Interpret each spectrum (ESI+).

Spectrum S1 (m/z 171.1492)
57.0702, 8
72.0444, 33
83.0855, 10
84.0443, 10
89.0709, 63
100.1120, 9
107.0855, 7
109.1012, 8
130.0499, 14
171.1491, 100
Fragment formulas: 89.0709 C3H9N2O+, 83.0855 C6H11+, 72.0444 C3H6NO+. Likely formula C9H18N2O ([M+H]+, ion C9H19N2O+). Confidence 0.93. Elutes at 386 s.
Chance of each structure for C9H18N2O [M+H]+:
- 3-Cyclohexyl-1,1-dimethylurea, CN(C)C(=O)NC1CCCCC1, p=0.14
- not listed, p=0.86

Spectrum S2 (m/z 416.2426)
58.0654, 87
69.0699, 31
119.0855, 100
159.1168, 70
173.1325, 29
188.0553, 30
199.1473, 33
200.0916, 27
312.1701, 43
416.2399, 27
Fragments: 199.1473 C15H19+, 188.0553 C7H10NO5+, 159.1168 C12H15+, 119.0855 C9H11+, 69.0699 C5H9+, 58.0654 C3H8N+. Likely formula C24H33NO5 ([M+H]+, ion C24H34NO5+). Confidence 0.79. Elutes at 388 s.

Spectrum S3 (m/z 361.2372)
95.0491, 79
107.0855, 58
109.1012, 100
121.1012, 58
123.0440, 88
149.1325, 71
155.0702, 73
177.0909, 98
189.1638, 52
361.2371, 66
Fragment formulas: 177.0909 C11H13O2+, 109.1012 C8H13+. Ion formula C22H33O4+; adduct and structure open. Confidence 1.00. Elutes at 391 s.

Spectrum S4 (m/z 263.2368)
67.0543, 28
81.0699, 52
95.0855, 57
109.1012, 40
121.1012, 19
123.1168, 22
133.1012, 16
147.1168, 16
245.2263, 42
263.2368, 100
Fragments: 245.2263 C18H29+, 95.0855 C7H11+, 81.0699 C6H9+. Ion formula C18H31O+; adduct and structure open. Confidence 1.00. Elutes at 393 s.

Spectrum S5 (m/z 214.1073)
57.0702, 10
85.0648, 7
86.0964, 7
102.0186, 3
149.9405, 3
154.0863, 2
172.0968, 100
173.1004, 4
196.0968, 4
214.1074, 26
Ion formula C10H16NO4+; adduct and structure open. Possibly formed in the source. Confidence 1.00. Elutes at 394 s.

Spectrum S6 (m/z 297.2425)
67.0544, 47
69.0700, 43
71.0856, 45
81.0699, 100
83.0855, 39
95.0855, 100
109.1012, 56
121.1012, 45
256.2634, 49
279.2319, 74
Assigned ions: 279.2319 C18H31O2+, 121.1012 C9H13+, 109.1012 C8H13+, 95.0855 C7H11+, 81.0699 C6H9+, 67.0544 C5H7+. Ion formula C18H33O3+; adduct and structure open. Confidence 1.00. Elutes at 395 s.

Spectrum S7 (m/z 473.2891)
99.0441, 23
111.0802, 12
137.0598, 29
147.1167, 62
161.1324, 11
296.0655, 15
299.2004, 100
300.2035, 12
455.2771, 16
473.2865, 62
Unknown. Elutes at 395 s.

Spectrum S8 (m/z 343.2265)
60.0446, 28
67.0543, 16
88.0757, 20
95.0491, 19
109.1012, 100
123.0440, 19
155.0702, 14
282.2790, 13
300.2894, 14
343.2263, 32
Fragments: 155.0702 C8H11O3+, 123.0440 C7H7O2+, 109.1012 C8H13+, 95.0491 C6H7O+, 67.0543 C5H7+. Ion formula C22H31O3+; adduct and structure open. Confidence 1.00. Elutes at 395 s.

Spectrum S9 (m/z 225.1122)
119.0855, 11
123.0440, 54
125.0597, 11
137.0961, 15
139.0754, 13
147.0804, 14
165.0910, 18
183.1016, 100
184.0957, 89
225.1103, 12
Fragments: 183.1016 C10H15O3+, 165.0910 C10H13O2+, 123.0440 C7H7O2+. Likely formula C12H16O4 ([M+H]+, ion C12H17O4+). Confidence 0.96. Elutes at 396 s.

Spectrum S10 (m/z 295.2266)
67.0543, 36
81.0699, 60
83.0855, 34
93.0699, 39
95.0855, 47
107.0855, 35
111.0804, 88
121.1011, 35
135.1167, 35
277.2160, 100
Ion formula C18H31O3+; adduct and structure open. Confidence 1.00. Elutes at 396 s.

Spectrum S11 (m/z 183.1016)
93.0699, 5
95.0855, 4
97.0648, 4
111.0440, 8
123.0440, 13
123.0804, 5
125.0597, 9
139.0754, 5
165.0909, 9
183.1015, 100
Main product ions: 165.0909 C10H13O2+, 125.0597 C7H9O2+, 123.0440 C7H7O2+, 111.0440 C6H7O2+. Ion formula C10H15O3+; adduct and structure open. Confidence 1.00. Elutes at 397 s.

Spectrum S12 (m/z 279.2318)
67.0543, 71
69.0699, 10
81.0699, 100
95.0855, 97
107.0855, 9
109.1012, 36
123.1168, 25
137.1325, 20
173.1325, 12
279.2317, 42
Fragment formulas: 95.0855 C7H11+, 81.0699 C6H9+, 67.0543 C5H7+. Ion formula C18H31O2+; adduct and structure open. Confidence 1.00. Elutes at 398 s.

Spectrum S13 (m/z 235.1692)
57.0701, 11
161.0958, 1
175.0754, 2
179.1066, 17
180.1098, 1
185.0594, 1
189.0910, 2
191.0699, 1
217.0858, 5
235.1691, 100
Fragments: 179.1066 C11H15O2+, 161.0958 C11H13O+, 57.0701 C4H9+. Likely formula C15H22O2 ([M+H]+, ion C15H23O2+). Confidence 0.95. Elutes at 398 s.
Chance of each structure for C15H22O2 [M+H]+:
- 3,5-Ditert-butyl-4-hydroxybenzaldehyde, CC(C)(C)c1cc(C=O)cc(C(C)(C)C)c1O, p=0.38
- 3,5-Di-tert-butylsalicylaldehyde, CC(C)(C)c1cc(C=O)c(O)c(C(C)(C)C)c1, p=0.19
- 3,5-Di-tert-butylbenzoic acid, CC(C)(C)c1cc(C(=O)O)cc(C(C)(C)C)c1, p=0.04
- not listed, p=0.39

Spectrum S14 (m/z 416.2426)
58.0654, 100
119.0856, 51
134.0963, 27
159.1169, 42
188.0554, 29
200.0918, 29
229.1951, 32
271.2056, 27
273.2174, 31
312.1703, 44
Likely formula C24H33NO5 ([M+H]+, ion C24H34NO5+). Confidence 0.94. Elutes at 398 s.

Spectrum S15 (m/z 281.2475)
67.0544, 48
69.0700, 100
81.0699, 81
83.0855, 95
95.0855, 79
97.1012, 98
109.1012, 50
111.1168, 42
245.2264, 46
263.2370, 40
Fragment formulas: 97.1012 C7H13+, 83.0855 C6H11+, 69.0700 C5H9+. Ion formula C18H33O2+; adduct and structure open. Confidence 1.00. Elutes at 398 s.

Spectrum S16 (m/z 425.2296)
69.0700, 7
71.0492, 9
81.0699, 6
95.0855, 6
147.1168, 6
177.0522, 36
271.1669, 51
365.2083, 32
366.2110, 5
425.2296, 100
Assigned ions: 271.1669 C16H24NaO2+, 177.0522 C8H10NaO3+. Likely formula C24H34O5 ([M+Na]+, ion C24H34NaO5+). Confidence 0.98. Elutes at 402 s.

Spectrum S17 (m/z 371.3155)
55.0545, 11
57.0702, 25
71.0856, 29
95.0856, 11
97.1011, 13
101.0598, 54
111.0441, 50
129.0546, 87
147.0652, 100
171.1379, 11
Main product ions: 147.0652 C6H11O4+, 129.0546 C6H9O3+, 111.0441 C6H7O2+, 101.0598 C5H9O2+. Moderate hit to Di(2-ethylhexyl) adipate, CCCCC(CC)COC(=O)CCCCC(=O)OCC(CC)CCCC; C22H42O4 as [M+H]+. The formula is firmer than the structure. Elutes at 403 s.

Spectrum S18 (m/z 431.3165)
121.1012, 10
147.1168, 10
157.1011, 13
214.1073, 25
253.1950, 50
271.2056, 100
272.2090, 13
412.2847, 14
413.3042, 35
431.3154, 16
Fragment formulas: 271.2056 C19H27O+, 253.1950 C19H25+. Likely formula C27H42O4 ([M+H]+, ion C27H43O4+). Confidence 0.98. Elutes at 404 s.

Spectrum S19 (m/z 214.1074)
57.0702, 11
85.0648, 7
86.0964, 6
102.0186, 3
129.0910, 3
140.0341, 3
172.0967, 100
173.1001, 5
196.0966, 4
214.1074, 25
Peaks explained: 172.0967 C8H14NO3+, 86.0964 C5H12N+, 85.0648 C5H9O+, 57.0702 C4H9+. Ion formula C10H16NO4+; adduct and structure open. Confidence 1.00. Elutes at 405 s.

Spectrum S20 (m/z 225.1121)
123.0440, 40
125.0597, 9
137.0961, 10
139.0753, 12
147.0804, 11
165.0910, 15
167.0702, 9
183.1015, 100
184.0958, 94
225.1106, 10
Peaks explained: 183.1015 C10H15O3+, 165.0910 C10H13O2+, 147.0804 C10H11O+, 139.0753 C8H11O2+, 137.0961 C9H13O+, 123.0440 C7H7O2+. Likely formula C12H16O4 ([M+H]+, ion C12H17O4+). Confidence 0.97. Elutes at 407 s.

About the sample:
Source: Alternaria
Mass spectrometer: Q Exactive
Study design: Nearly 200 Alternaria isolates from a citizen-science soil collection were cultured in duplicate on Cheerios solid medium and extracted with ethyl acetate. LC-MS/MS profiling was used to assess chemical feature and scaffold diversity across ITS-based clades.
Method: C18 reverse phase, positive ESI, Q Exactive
Time: 3 weeks
Material: fungal culture extract
Extract: ethyl acetate
Title: Chemical and Genetic Fungal Diversity
Keywords: LCMS, ALTERNARIA
